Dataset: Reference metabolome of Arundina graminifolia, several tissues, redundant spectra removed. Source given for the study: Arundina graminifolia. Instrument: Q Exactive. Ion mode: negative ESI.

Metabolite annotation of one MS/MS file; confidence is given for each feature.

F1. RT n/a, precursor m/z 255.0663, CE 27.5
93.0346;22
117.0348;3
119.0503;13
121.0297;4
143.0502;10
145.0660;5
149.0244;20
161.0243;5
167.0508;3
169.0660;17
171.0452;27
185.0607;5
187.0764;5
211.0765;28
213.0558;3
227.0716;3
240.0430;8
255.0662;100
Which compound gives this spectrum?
Ion C15H11O4-, likely [M-H]- of C15H12O4; structure open. (p = 0.99).
Assigned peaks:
93.0346 C6H5O- (C9H6O3 lost)
117.0348 C8H5O- (C7H6O3 lost)
119.0503 C8H7O- (C7H4O3 lost)
121.0297 C7H5O2- (C8H6O2 lost)
143.0502 C10H7O- (C5H4O3 lost)
149.0244 C8H5O3- (C7H6O lost)
161.0243 C9H5O3- (C6H6O lost)
167.0508 C12H7O- (C3H4O3 lost)
169.0660 C12H9O- (C3H2O3 lost)
171.0452 C11H7O2- (C4H4O2 lost)
185.0607 C12H9O2- (C3H2O2 lost)
211.0765 C14H11O2- (CO2 lost)
213.0558 C13H9O3- (C2H2O lost)
227.0716 C14H11O3- (CO lost)
240.0430 C14H8O4-•
255.0662 C15H11O4- precursor
Structure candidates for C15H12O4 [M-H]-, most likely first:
2-(4-hydroxyphenyl)-2H-chromene-5,7-diol, Oc1ccc(C2C=Cc3c(O)cc(O)cc3O2)cc1 (in silico) (0.07)
3-(4-hydroxyphenyl)-2H-chromene-5,7-diol, Oc1ccc(C2=Cc3c(O)cc(O)cc3OC2)cc1 (in silico) (0.06)
other (0.87)

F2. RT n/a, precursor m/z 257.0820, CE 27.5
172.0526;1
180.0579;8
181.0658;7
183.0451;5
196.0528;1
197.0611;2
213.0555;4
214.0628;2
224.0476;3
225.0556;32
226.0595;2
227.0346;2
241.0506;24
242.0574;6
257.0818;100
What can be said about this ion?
Composition C15H13O4-; not identified further. (p = 1.00).
Assigned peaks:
180.0579 C13H8O-•
181.0658 C13H9O- (C2H4O3 lost)
183.0451 C12H7O2- (C3H6O2 lost)
197.0611 C13H9O2- (C2H4O2 lost)
213.0555 C13H9O3- (C2H4O lost)
225.0556 C14H9O3- (CH4O lost)
227.0346 C13H7O4- (C2H6 lost)
241.0506 C14H9O4- (CH4 lost)
257.0818 C15H13O4- precursor

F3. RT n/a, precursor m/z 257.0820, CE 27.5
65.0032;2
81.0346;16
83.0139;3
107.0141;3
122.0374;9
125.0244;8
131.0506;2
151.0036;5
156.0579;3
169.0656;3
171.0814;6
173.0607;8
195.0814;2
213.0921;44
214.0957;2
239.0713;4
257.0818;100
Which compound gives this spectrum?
Composition C15H13O4-; not identified further. Likely class: Linear 1,3-diarylpropanoids. (p = 1.00).
Assigned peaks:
65.0032 C4HO- (C11H12O3 lost)
81.0346 C5H5O- (C10H8O3 lost)
83.0139 C4H3O2- (C11H10O2 lost)
122.0374 C7H6O2-•
125.0244 C6H5O3- (C9H8O lost)
131.0506 C9H7O- (C6H6O3 lost)
169.0656 C12H9O- (C3H4O3 lost)
171.0814 C12H11O- (C3H2O3 lost)
173.0607 C11H9O2- (C4H4O2 lost)
195.0814 C14H11O- (CH2O3 lost)
213.0921 C14H13O2- (CO2 lost)
239.0713 C15H11O3- (H2O lost)
257.0818 C15H13O4- precursor

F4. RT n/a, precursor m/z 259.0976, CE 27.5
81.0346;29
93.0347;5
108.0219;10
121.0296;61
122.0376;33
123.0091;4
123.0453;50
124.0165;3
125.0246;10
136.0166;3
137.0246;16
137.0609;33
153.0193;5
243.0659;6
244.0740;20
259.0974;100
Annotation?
Composition C15H15O4-; not identified further. Likely class: Stilbenes. (p = 1.00).
Assigned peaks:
81.0346 C5H5O- (C10H10O3 lost)
93.0347 C6H5O- (C9H10O3 lost)
108.0219 C6H4O2-•
121.0296 C7H5O2- (C8H10O2 lost)
122.0376 C7H6O2-•
123.0453 C7H7O2- (C8H8O2 lost)
125.0246 C6H5O3- (C9H10O lost)
137.0246 C7H5O3- (C8H10O lost)
137.0609 C8H9O2- (C7H6O2 lost)
153.0193 C7H5O4- (C8H10 lost)
244.0740 C14H12O4-•
259.0974 C15H15O4- precursor

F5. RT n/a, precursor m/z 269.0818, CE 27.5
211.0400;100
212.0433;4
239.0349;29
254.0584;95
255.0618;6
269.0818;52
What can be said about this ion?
Composition C16H13O4-; not identified further. (p = 1.00).
Assigned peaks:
211.0400 C13H7O3- (C3H6O lost)
254.0584 C15H10O4-•
269.0818 C16H13O4- precursor

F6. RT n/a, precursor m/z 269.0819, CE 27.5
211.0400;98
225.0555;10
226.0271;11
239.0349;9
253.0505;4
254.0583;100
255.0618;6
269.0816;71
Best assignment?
Composition C16H13O4-; not identified further. (p = 1.00).
Assigned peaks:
211.0400 C13H7O3- (C3H6O lost)
225.0555 C14H9O3- (C2H4O lost)
253.0505 C15H9O4- (CH4 lost)
254.0583 C15H10O4-•
269.0816 C16H13O4- precursor

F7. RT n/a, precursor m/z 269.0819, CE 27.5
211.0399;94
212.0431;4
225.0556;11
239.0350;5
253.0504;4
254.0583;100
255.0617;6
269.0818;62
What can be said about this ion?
Composition C16H13O4-; not identified further. (p = 1.00).
Assigned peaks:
211.0399 C13H7O3- (C3H6O lost)
225.0556 C14H9O3- (C2H4O lost)
253.0504 C15H9O4- (CH4 lost)
254.0583 C15H10O4-•
269.0818 C16H13O4- precursor

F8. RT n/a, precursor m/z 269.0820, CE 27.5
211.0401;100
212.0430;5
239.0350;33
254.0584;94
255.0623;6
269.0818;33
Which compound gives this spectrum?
Composition C16H13O4-; not identified further. (p = 1.00).
Assigned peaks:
211.0401 C13H7O3- (C3H6O lost)
254.0584 C15H10O4-•
269.0818 C16H13O4- precursor

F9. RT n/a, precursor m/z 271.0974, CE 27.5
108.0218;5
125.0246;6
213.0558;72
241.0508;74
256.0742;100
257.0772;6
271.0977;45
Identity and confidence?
Composition C16H15O4-; not identified further. (p = 1.00).
Assigned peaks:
125.0246 C6H5O3- (C10H10O lost)
213.0558 C13H9O3- (C3H6O lost)
241.0508 C14H9O4- (C2H6 lost)
256.0742 C15H12O4-•
271.0977 C16H15O4- precursor

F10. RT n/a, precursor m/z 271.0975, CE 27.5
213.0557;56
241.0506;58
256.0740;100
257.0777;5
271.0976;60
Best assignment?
Composition C16H15O4-; not identified further. (p = 1.00).
Assigned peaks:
213.0557 C13H9O3- (C3H6O lost)
241.0506 C14H9O4- (C2H6 lost)
256.0740 C15H12O4-•
271.0976 C16H15O4- precursor

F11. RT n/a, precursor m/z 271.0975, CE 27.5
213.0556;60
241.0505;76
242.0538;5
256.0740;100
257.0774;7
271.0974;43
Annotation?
Composition C16H15O4-; not identified further. (p = 1.00).
Assigned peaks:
213.0556 C13H9O3- (C3H6O lost)
241.0505 C14H9O4- (C2H6 lost)
256.0740 C15H12O4-•
271.0974 C16H15O4- precursor

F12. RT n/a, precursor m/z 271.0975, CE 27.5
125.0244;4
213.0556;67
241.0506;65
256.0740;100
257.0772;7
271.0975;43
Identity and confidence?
Composition C16H15O4-; not identified further. (p = 1.00).
Assigned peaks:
125.0244 C6H5O3- (C10H10O lost)
213.0556 C13H9O3- (C3H6O lost)
241.0506 C14H9O4- (C2H6 lost)
256.0740 C15H12O4-•
271.0975 C16H15O4- precursor
